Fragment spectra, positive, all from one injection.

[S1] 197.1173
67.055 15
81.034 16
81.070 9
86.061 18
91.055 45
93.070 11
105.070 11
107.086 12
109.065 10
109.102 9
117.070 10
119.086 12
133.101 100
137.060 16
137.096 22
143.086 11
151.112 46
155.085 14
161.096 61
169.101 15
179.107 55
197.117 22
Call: Assigned ions: 179.107 C11H15O2+, 161.096 C11H13O+, 151.112 C10H15O+, 137.096 C9H13O+, 133.101 C10H13+, 91.055 C7H7+. The ion is C11H17O3+. Possibly formed in the source. Elutes at 232 s.

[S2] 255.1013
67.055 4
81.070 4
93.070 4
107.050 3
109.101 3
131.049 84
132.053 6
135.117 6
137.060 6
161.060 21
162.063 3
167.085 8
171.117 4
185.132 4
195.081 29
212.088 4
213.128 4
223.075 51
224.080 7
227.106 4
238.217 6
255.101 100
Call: Fragments: 223.075 C15H11O2+, 195.081 C14H11O+, 161.060 C10H9O2+, 131.049 C9H7O+. The ion is C16H15O3+. Elutes at 232 s.

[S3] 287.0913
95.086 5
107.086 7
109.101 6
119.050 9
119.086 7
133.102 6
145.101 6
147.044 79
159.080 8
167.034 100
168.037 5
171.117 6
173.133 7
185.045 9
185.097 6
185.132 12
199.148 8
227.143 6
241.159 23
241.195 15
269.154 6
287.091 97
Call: Peaks explained: 185.045 C8H9O5+, 167.034 C8H7O4+, 147.044 C9H7O2+. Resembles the [M+H]+ spectrum of 5-hydroxy-7-methoxy-2-phenyl-2,3-dihydrochromen-4-one (COc1cc(O)c2c(c1)OC(c1ccccc1)CC2=O, m/z 271.0965); the precursor differs by +O. So [M+H]+ of C16H14O5. The formula is firmer than the structure. Elutes at 232 s.

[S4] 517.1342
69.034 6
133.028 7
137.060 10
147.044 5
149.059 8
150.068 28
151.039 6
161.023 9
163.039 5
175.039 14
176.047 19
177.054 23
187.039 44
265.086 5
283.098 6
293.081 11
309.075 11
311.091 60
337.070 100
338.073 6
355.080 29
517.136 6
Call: Peaks explained: 337.070 C19H13O6+, 311.091 C18H15O5+, 293.081 C18H13O4+, 187.039 C11H7O3+, 177.054 C10H9O3+, 175.039 C10H7O3+. The ion is C25H25O12+. Elutes at 233 s.

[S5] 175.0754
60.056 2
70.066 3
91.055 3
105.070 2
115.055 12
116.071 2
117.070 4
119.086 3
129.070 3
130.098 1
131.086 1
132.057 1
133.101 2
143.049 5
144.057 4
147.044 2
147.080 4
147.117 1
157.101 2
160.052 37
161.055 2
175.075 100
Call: Main product ions: 147.080 C10H11O+, 143.049 C10H7O+, 129.070 C10H9+, 119.086 C9H11+, 117.070 C9H9+, 115.055 C9H7+. The ion is C11H11O2+. Elutes at 235 s.

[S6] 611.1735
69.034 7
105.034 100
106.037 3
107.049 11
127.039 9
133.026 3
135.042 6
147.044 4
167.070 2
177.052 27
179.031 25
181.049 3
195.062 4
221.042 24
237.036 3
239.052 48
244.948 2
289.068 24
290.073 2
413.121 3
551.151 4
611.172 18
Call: Likely formula C29H32O13 ([M+Na]+, ion C29H32NaO13+). Elutes at 238 s.

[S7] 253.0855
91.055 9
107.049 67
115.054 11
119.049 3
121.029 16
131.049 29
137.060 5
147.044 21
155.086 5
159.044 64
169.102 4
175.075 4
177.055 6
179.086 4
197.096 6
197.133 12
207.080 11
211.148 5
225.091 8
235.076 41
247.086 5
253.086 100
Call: Main product ions: 235.076 C16H11O2+, 159.044 C10H7O2+, 107.049 C7H7O+. Likely formula C16H12O3 ([M+H]+, ion C16H13O3+). Elutes at 238 s.
Possible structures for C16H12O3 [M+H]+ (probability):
  3-[(4-hydroxyphenyl)methylidene]chromen-4-one, O=C1C(=Cc2ccc(O)cc2)COc2ccccc21: 0.10
  other: 0.90

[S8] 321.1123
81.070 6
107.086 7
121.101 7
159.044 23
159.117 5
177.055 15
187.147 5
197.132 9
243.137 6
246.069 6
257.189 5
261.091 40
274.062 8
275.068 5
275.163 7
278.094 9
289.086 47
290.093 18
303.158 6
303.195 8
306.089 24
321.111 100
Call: Main product ions: 289.086 C19H13O3+, 261.091 C18H13O2+, 177.055 C10H9O3+, 159.044 C10H7O2+, 107.086 C8H11+, 81.070 C6H9+. The ion is C20H17O4+. Elutes at 238 s.
Possible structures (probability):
  Demethoxycurcumin, COc1cc(C=CC(=O)CC(=O)C=Cc2ccc(O)cc2)ccc1O as [M+H-H2O]+: 0.22
  Betulinan A, COC1=C(c2ccccc2)C(=O)C(OC)=C(c2ccccc2)C1=O as [M+H]+: 0.08
  COC(=O)C=Cc1ccc(OC(=O)C=Cc2ccccc2)c(OC)c1 as [M+H-H2O]+: 0.03
  other: 0.67

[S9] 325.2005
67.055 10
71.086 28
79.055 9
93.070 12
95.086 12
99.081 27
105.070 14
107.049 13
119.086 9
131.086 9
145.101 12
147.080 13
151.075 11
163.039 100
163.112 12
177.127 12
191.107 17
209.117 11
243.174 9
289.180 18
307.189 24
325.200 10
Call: Fragment formulas: 289.180 C18H25O3+, 191.107 C12H15O2+, 163.039 C9H7O3+, 105.070 C8H9+, 99.081 C6H11O+, 71.086 C5H11+. Ion formula probably C18H29O5+. Elutes at 239 s.

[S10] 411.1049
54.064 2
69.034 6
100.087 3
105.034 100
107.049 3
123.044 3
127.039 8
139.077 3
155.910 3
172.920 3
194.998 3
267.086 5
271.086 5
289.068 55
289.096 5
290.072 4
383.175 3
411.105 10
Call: Peaks explained: 289.068 C13H14NaO6+, 127.039 C6H7O3+, 105.034 C7H5O+, 69.034 C4H5O+. Likely formula C20H20O8 ([M+Na]+, ion C20H20NaO8+). Elutes at 240 s.

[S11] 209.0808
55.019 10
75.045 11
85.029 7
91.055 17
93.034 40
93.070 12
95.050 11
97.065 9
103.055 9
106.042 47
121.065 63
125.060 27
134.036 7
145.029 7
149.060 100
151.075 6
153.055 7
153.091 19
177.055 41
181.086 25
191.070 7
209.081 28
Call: Main product ions: 149.060 C9H9O2+, 121.065 C8H9O+. The ion is C11H13O4+. Elutes at 241 s.

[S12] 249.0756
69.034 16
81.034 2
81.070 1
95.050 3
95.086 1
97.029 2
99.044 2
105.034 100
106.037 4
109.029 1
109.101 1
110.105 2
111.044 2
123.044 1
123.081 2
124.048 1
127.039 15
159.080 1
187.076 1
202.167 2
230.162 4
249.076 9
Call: Peaks explained: 127.039 C6H7O3+, 105.034 C7H5O+, 69.034 C4H5O+. The ion is C13H13O5+. Elutes at 241 s.
Possible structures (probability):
  O=C(OC1C2OCC(O2)C2OC21)c1ccccc1 as [M+H]+: 0.12
  O=C(OC1COC2C(=O)COC12)c1ccccc1 as [M+H]+: 0.12
  O=C(OC1C(O)C2COC(O2)C1O)c1ccccc1 as [M+H-H2O]+: 0.05
  O=C(OC1C2COC(O2)C2OC12)c1ccccc1 as [M+H]+ (in silico): 0.03
  other: 0.68

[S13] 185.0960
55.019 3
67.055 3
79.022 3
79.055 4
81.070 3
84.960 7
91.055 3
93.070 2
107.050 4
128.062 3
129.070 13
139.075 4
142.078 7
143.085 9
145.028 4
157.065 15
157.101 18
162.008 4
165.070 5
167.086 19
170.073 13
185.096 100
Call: Main product ions: 167.086 C13H11+, 157.101 C12H13+, 157.065 C11H9O+, 143.085 C11H11+, 129.070 C10H9+, 79.055 C6H7+. The ion is C13H13O+. Elutes at 241 s.

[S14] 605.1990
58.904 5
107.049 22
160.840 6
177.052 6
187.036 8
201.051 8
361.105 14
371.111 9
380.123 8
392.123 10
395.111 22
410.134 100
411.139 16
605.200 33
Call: Peaks explained: 395.111 C20H20NaO7+, 371.111 C18H20NaO7+, 361.105 C20H18NaO5+, 107.049 C7H7O+. Likely formula C31H34O11 ([M+Na]+, ion C31H34NaO11+). Class: 2-arylbenzofuran flavonoids. Elutes at 241 s.
Possible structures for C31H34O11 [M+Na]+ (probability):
  COc1cc(C(=O)C(CO)Oc2c(OC)cc(C3Oc4c(OC)cc(C=CCO)cc4C3CO)cc2OC)ccc1O (in silico): 0.18
  other: 0.82

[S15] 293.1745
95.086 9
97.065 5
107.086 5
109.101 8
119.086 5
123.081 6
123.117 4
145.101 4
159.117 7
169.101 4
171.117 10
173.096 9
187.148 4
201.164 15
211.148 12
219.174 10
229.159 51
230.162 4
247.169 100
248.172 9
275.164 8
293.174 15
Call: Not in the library, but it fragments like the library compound (CC(C(=O)O)=C1CCC2(C)CCC(O)C(C)C2C1=O) offset by +26.0157 = +C2H2. Formula C17H24O4, [M+H]+. Probably C2H2 more (two carbons and a double bond); the site is not known. The link is tentative. Elutes at 242 s.

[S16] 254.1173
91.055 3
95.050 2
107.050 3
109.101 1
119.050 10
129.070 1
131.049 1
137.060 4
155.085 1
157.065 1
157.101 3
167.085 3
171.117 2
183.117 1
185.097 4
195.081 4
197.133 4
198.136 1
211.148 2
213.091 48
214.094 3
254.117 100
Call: Fragment formulas: 213.091 C14H13O2+, 195.081 C14H11O+, 119.050 C8H7O+. The ion is C16H16NO2+. Elutes at 242 s.

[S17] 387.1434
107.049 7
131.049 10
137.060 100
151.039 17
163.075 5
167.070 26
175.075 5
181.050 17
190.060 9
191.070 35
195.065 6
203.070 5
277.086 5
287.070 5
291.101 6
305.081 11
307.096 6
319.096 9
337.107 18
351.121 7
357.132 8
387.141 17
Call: Main product ions: 191.070 C11H11O3+, 137.060 C8H9O2+. The ion is C21H23O7+. Elutes at 244 s.

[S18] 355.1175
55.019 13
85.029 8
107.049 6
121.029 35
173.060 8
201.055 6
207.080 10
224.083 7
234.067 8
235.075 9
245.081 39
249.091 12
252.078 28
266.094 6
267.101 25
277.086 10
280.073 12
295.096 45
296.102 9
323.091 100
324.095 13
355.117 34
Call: Main product ions: 323.091 C19H15O5+, 295.096 C18H15O4+, 245.081 C14H13O4+. Likely formula C20H18O6 ([M+H]+, ion C20H19O6+). Elutes at 245 s.
Possible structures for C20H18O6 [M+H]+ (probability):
  COC1=C(c2ccc(O)cc2)C2(CO2)C(OC)(c2ccc(O)cc2)C1=O: 0.08
  3-Hydroxyterphenyllin, COc1cc(-c2ccc(O)cc2)c(OC)c(O)c1-c1ccc(O)c(O)c1: 0.03
  other: 0.89

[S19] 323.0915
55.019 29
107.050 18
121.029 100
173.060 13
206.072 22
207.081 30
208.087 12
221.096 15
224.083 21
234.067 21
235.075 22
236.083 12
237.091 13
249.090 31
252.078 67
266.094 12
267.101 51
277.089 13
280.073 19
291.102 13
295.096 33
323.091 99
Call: Peaks explained: 295.096 C18H15O4+, 267.101 C17H15O3+, 121.029 C7H5O2+. The ion is C19H15O5+. Elutes at 246 s.

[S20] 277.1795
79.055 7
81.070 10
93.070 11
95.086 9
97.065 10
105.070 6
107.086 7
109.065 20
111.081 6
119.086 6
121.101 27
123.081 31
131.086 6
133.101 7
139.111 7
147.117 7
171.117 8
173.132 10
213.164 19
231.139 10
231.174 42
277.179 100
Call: Fragment formulas: 231.174 C16H23O+, 123.081 C8H11O+. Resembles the [M+H-H2O]+ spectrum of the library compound (C=C1CCC2C(C)(C(=O)O)CCCC2(C)C1CCC(=CCO)CO, m/z 319.2268); the precursor differs by -C3H6. Ion formula C17H25O3+. The formula is firmer than the structure. Elutes at 246 s.

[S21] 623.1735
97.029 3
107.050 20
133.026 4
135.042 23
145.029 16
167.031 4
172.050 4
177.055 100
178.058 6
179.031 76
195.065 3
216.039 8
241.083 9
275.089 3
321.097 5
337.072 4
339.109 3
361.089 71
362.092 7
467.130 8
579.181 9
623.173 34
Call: Main product ions: 361.089 C16H18NaO8+, 179.031 C7H8NaO4+, 177.055 C10H9O3+. Likely formula C30H32O13 ([M+Na]+, ion C30H32NaO13+). Elutes at 249 s.

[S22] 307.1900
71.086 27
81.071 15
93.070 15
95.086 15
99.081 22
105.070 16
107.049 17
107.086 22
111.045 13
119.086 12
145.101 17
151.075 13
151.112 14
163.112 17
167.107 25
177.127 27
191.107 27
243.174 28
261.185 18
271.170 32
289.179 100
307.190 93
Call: Main product ions: 289.179 C18H25O3+, 271.170 C18H23O2+, 243.174 C17H23O+, 191.107 C12H15O2+, 177.127 C12H17O+, 71.086 C5H11+. The ion is C18H27O4+. Elutes at 250 s.

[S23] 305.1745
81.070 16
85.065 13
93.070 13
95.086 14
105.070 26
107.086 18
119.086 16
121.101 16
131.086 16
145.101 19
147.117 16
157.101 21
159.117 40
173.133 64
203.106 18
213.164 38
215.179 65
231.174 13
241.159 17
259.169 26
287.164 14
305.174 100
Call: Fragments: 215.179 C16H23+, 173.133 C13H17+, 159.117 C12H15+. The ion is C18H25O4+. Possibly formed in the source. Elutes at 251 s.

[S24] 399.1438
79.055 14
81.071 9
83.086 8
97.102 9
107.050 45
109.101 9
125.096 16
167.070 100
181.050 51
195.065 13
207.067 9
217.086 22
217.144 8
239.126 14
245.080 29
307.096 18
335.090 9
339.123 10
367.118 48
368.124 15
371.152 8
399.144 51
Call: Fragment formulas: 367.118 C21H19O6+, 181.050 C9H9O4+, 167.070 C9H11O3+, 107.050 C7H7O+. The ion is C22H23O7+. Elutes at 251 s.
Possible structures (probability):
  COc1cc(C=C2C(=O)OCC2Cc2cc(OC)c(O)c(OC)c2)cc(OC)c1O as [M+H-H2O]+ (in silico): 0.08
  Ciwujiatone, COc1cc(C(=O)C2COC(c3cc(OC)c(O)c(OC)c3)C2CO)cc(OC)c1O as [M+H-2H2O]+: 0.07
  other: 0.85

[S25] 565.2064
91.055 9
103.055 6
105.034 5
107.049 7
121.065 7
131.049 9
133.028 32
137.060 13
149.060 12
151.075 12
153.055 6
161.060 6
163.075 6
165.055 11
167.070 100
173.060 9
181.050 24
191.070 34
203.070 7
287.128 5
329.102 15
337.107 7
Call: Peaks explained: 329.102 C18H17O6+, 191.070 C11H11O3+, 181.050 C9H9O4+, 167.070 C9H11O3+, 137.060 C8H9O2+, 133.028 C8H5O2+. The ion is C31H33O10+. Elutes at 252 s.

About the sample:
Acquired on: Q Exactive
Run type: blank
Method: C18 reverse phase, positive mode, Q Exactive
Project: ONR Primary - Stool and Plasma
